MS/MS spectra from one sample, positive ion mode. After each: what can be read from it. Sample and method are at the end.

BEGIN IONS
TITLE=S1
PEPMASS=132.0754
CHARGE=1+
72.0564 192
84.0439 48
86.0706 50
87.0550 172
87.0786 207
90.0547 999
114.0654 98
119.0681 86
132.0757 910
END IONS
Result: Creatine, C4H9N3O2, [M+H]+, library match (level 2). SMILES CN(CC(=O)O)C(=N)N No standard was run, so an isomer is possible. Class: Carboxylic acids and derivatives. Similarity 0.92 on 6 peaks. RT = 15 s

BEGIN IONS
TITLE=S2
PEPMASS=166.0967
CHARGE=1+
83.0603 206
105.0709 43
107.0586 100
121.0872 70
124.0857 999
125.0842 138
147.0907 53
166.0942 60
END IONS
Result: C8H12N3O+; most likely C8H11N3O as [M+H]+. No structure assigned. RT = 726 s

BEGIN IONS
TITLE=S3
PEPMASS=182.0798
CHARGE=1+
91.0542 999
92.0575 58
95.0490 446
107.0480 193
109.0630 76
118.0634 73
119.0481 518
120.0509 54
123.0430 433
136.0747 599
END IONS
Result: [M+H]+ of Tyrosine (C9H11NO3); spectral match. NC(Cc1ccc(O)cc1)C(=O)O Alternative with the same formula: 3-Hydroxyphenylalanine (NC(Cc1cccc(O)c1)C(=O)O). Class: Organic acids and derivatives / Carboxylic acids and derivatives. RT = 21 s

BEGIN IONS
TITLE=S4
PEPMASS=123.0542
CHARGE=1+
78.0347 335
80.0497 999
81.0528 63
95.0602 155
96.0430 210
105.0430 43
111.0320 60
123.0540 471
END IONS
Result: Best structure, with high confidence: Nicotinamide, NC(=O)c1cccnc1 (C6H6N2O, [M+H]+). Class: Pyridines and derivatives. RT = 20 s.
Candidates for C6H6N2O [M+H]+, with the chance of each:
Nicotinamide, NC(=O)c1cccnc1: 0.90
none of these: 0.10

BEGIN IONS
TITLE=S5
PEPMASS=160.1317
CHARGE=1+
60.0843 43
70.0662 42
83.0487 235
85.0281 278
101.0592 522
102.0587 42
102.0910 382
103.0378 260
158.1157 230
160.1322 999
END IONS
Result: Ion formula C8H18NO2+; adduct and structure open. RT = 16 s

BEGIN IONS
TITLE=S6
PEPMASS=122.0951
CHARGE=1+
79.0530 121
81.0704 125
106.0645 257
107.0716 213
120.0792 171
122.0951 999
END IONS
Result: Ion formula C8H12N+; adduct and structure open. Class: Pyridines and derivatives. RT = 727 s

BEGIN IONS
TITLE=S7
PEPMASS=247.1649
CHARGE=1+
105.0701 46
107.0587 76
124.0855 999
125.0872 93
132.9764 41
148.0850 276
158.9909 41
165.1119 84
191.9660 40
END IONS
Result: Tentative composition C12H19N6+. RT = 730 s

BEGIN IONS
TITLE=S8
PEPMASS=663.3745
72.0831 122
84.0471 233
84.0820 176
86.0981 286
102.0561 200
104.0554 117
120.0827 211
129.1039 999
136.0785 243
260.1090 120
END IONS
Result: Unknown. RT = 240 s

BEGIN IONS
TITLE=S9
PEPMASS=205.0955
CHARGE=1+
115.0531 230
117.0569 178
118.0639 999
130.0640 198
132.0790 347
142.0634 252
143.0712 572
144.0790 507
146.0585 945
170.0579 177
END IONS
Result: Neutral formula C11H12N2O2 ([M+H]+); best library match Tryptophan, SMILES NC(Cc1c[nH]c2ccccc12)C(=O)O. Regioisomers cannot be ruled out by MS2. Belongs to Indoles and derivatives. RT = 60 s

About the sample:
Organism or sample type: Rattus sp.
Acquired on: maXis
Preparation in this study: C18 reversed-phase UHPLC with Bruker maXis Impact, positive polarity LC-MS/MS.
This injection: extract: dilution 1X; material: pelvic floor muscle
Dataset: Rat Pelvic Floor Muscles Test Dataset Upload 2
Tags: rat, pelvic floor muscles, pregnancy
